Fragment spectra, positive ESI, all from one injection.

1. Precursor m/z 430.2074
> 56.050 3
> 69.034 4
> 84.082 4
> 85.029 5 "C4H5O2+"
> 97.029 4
> 98.097 4 "C6H12N+"
> 124.112 9 "C8H14N+"
> 127.039 10 "C6H7O3+"
> 142.123 6 "C8H16NO+"
> 153.055 5 "C8H9O3+"
> 165.055 18 "C9H9O3+"
> 165.091 4 "C10H13O2+"
> 208.097 18 "C11H14NO3+"
> 233.117 5 "C14H17O3+"
> 250.144 7 "C14H20NO3+"
> 268.155 100 "C14H22NO4+"
> 303.014 3
> 430.209 49 "C20H32NO9+ precursor"
Annotation: Tentative composition C20H32NO9+. (p = 0.83). Energy setting: 27.5.

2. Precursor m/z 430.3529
> 55.055 7 "C4H7+"
> 67.055 12 "C5H7+"
> 71.050 7 "C4H7O+"
> 79.055 14 "C6H7+"
> 81.071 19 "C6H9+"
> 91.055 8 "C7H7+"
> 93.071 27 "C7H9+"
> 94.066 21 "C6H8N+"
> 95.086 28 "C7H11+"
> 105.070 12 "C8H9+"
> 107.086 6 "C8H11+"
> 110.096 9 "C7H12N+"
> 111.081 12 "C7H11O+"
> 122.097 34 "C8H12N+"
> 123.081 26 "C8H11O+"
> 128.108 36 "C7H14NO+"
> 140.107 100 "C8H14NO+"
> 141.091 11 "C8H13O2+"
> 158.118 8 "C8H16NO2+"
> 272.259 6 "C16H34NO2+"
> 394.331 8 "C24H44NO3+ loss of 2 H2O"
> 412.339 14
Annotation: Tentative composition C24H48NO5+. (p = 0.63). Energy setting: 27.5.

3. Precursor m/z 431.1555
> 69.071 8 "C5H9+"
> 81.034 4 "C5H5O+"
> 125.060 3 "C7H9O2+"
> 127.039 100 "C6H7O3+"
> 143.070 7 "C7H11O3+"
> 161.081 3 "C7H13O4+"
Annotation: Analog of Licoagroside B (Cc1occc(=O)c1OC1OC(COC(=O)CC(C)(O)CC(=O)O)C(O)C(O)C1O); mass difference -1.9793, +CH2 -O. Ion C19H27O11+, neutral C19H26O11. The link is tentative. Energy setting: 27.5.

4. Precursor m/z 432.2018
> 68.050 4 "C4H6N+"
> 79.055 5 "C6H7+"
> 81.071 5 "C6H9+"
> 83.013 5 "C4H3O2+"
> 123.044 32 "C7H7O2+"
> 124.112 8 "C8H14N+"
> 131.086 7 "C10H11+"
> 147.044 7 "C9H7O2+"
> 149.096 10 "C10H13O+"
> 151.039 20 "C8H7O3+"
> 163.039 5 "C9H7O3+"
> 165.055 5 "C9H9O3+"
> 177.055 23 "C10H9O3+"
> 177.091 64 "C11H13O2+"
> 218.118 8 "C13H16NO2+"
> 236.128 6 "C13H18NO3+"
> 244.134 10 "C15H18NO2+"
> 262.144 16 "C15H20NO3+"
> 280.154 29 "C15H22NO4+"
> 311.091 6
> 414.192 18 "C23H28NO6+ loss of H2O"
> 432.202 100 "C23H30NO7+ precursor"
Annotation: Ion formula C23H30NO7+; adduct and structure open. (p = 0.96). Energy setting: 27.5.

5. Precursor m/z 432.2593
> 67.055 12 "C5H7+"
> 85.029 9 "C4H5O2+"
> 85.065 11 "C5H9O+"
> 93.070 6 "C7H9+"
> 95.086 64 "C7H11+"
> 98.097 6
> 105.070 7 "C8H9+"
> 107.086 8 "C8H11+"
> 113.060 12 "C6H9O2+"
> 119.086 16 "C9H11+"
> 121.102 8 "C9H13+"
> 123.081 25 "C8H11O+"
> 124.112 33
> 127.039 8 "C6H7O3+"
> 135.117 11 "C10H15+"
> 147.117 8 "C11H15+"
> 149.096 25 "C10H13O+"
> 161.133 14 "C12H17+"
> 165.128 6 "C11H17O+"
> 189.127 18 "C13H17O+"
> 207.138 100 "C13H19O2+"
> 271.060 8
Annotation: Ion formula C21H38NO8+; adduct and structure open. (p = 0.95). Energy setting: 27.5.

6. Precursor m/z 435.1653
> 65.039 10 "C5H5+"
> 79.055 10 "C6H7+"
> 85.029 10 "C4H5O2+"
> 91.055 17 "C7H7+"
> 93.034 11 "C6H5O+"
> 106.042 17 "C7H6O+•"
> 107.050 20 "C7H7O+"
> 121.029 15 "C7H5O2+"
> 121.065 20 "C8H9O+"
> 127.039 16 "C6H7O3+"
> 147.044 24 "C9H7O2+"
> 149.060 28 "C9H9O2+"
> 153.018 38 "C7H5O4+"
> 167.070 47 "C9H11O3+"
> 177.055 16 "C10H9O3+"
> 181.050 100 "C9H9O4+"
> 181.085 17 "C10H13O3+"
> 209.081 43 "C11H13O4+"
> 233.081 50 "C13H13O4+"
> 263.091 10 "C14H15O5+"
> 273.076 39 "C15H13O5+"
> 417.154 26 "C22H25O8+ loss of H2O"
Annotation: Formula C22H26O9 ([M+H]+), rings plus double bonds: 10. No structure assigned. Energy setting: 27.5.

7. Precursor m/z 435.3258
> 81.071 19 "C6H9+"
> 93.070 20 "C7H9+"
> 95.086 35 "C7H11+"
> 105.070 29 "C8H9+"
> 107.086 37 "C8H11+"
> 109.102 21 "C8H13+"
> 119.086 44 "C9H11+"
> 121.101 21 "C9H13+"
> 133.101 34 "C10H13+"
> 145.101 32 "C11H13+"
> 147.117 18 "C11H15+"
> 157.101 18 "C12H13+"
> 159.117 40 "C12H15+"
> 171.117 20 "C13H15+"
> 173.133 24 "C13H17+"
> 175.148 28 "C13H19+"
> 187.148 26 "C14H19+"
> 199.148 20 "C15H19+"
> 201.164 50 "C15H21+"
> 213.164 24 "C16H21+"
> 389.321 20 "C29H41+ loss of CH2O2"
> 435.326 100 "C30H43O2+ precursor"
Annotation: Ion formula C30H43O2+; adduct and structure open. (p = 1.00). Energy setting: 27.5.

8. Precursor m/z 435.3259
> 69.071 16 "C5H9+"
> 81.071 9 "C6H9+"
> 93.070 9 "C7H9+"
> 95.086 11 "C7H11+"
> 105.070 17 "C8H9+"
> 107.086 13 "C8H11+"
> 119.086 22 "C9H11+"
> 121.101 10 "C9H13+"
> 133.101 12 "C10H13+"
> 145.101 15 "C11H13+"
> 157.101 13 "C12H13+"
> 159.117 16 "C12H15+"
> 171.117 11 "C13H15+"
> 173.133 11 "C13H17+"
> 175.148 23 "C13H19+"
> 199.148 10 "C15H19+"
> 201.164 13 "C15H21+"
> 213.164 16 "C16H21+"
> 215.179 8 "C16H23+"
> 379.264 8 "C26H35O2+ loss of C4H8"
> 389.321 9 "C29H41+ loss of CH2O2"
> 435.326 100 "C30H43O2+ precursor"
Annotation: Ion formula C30H43O2+; adduct and structure open. (p = 1.00). Energy setting: 27.5.

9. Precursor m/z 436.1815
> 57.034 9 "C3H5O+"
> 69.034 4
> 75.045 5 "C3H7O2+"
> 79.055 9 "C6H7+"
> 85.029 10 "C4H5O2+"
> 97.029 4
> 107.050 23 "C7H7O+"
> 109.029 4
> 124.052 18 "C7H8O2+•"
> 137.023 6 "C7H5O3+"
> 151.039 52 "C8H7O3+"
> 158.117 4 "C8H16NO2+"
> 168.042 15 "C8H8O4+•"
> 183.065 100 "C9H11O4+"
> 189.055 3
> 207.065 3
> 239.091 7 "C12H15O5+"
> 257.102 55 "C12H17O6+"
Annotation: Likely formula C18H26O11 ([M+NH4]+, ion C18H30NO11+). (p = 0.96). Energy setting: 27.5.

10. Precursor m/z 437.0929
> 149.007 3
> 167.019 18 "C4H7O7+"
> 185.030 100 "C4H9O8+"
> 203.040 12 "C4H11O9+"
> 209.030 12 "C6H9O8+"
> 227.040 12 "C6H11O9+"
> 233.029 4
> 245.029 5 "C9H9O8+"
> 251.040 6 "C8H11O9+"
> 263.040 9 "C9H11O9+"
> 275.040 28 "C10H11O9+"
> 293.051 41 "C10H13O10+"
> 311.061 80 "C10H15O11+"
Annotation: C16H21O14+ fits the precursor and fragments; [M+H]+ of C16H20O14. Structure not assigned. Energy setting: 27.5.

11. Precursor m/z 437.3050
> 67.055 65 "C5H7+"
> 79.055 32 "C6H7+"
> 81.071 100 "C6H9+"
> 91.055 42 "C7H7+"
> 93.070 59 "C7H9+"
> 95.086 68 "C7H11+"
> 105.070 73 "C8H9+"
> 107.086 76 "C8H11+"
> 109.102 51 "C8H13+"
> 119.086 84 "C9H11+"
> 121.101 43 "C9H13+"
> 131.086 40 "C10H11+"
> 133.101 42 "C10H13+"
> 145.101 68 "C11H13+"
> 147.117 30 "C11H15+"
> 159.117 44 "C12H15+"
> 161.133 25 "C12H17+"
> 173.132 26 "C13H17+"
> 185.133 33 "C14H17+"
> 187.148 49 "C14H19+"
> 201.164 27 "C15H21+"
> 391.296 33
Annotation: Ion formula C29H41O3+; adduct and structure open. (p = 0.99). Energy setting: 27.5.

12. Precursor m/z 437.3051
> 67.055 50 "C5H7+"
> 69.071 28 "C5H9+"
> 79.055 32 "C6H7+"
> 81.071 89 "C6H9+"
> 91.055 41 "C7H7+"
> 93.070 56 "C7H9+"
> 95.086 69 "C7H11+"
> 105.070 64 "C8H9+"
> 107.086 72 "C8H11+"
> 109.102 41 "C8H13+"
> 119.086 100 "C9H11+"
> 121.101 48 "C9H13+"
> 131.086 45 "C10H11+"
> 133.101 46 "C10H13+"
> 145.101 69 "C11H13+"
> 159.117 51 "C12H15+"
> 175.148 29 "C13H19+"
> 187.148 45 "C14H19+"
> 193.050 34
> 201.164 67 "C15H21+"
> 213.164 30 "C16H21+"
> 391.298 35
Annotation: Ion formula C29H41O3+; adduct and structure open. (p = 0.99). Energy setting: 27.5.

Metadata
Species named by the depositors: Punica granatum
Mass spectrometer: Q Exactive
Study: Reference metabolome of Punica granatum, several tissues, redundant spectra removed
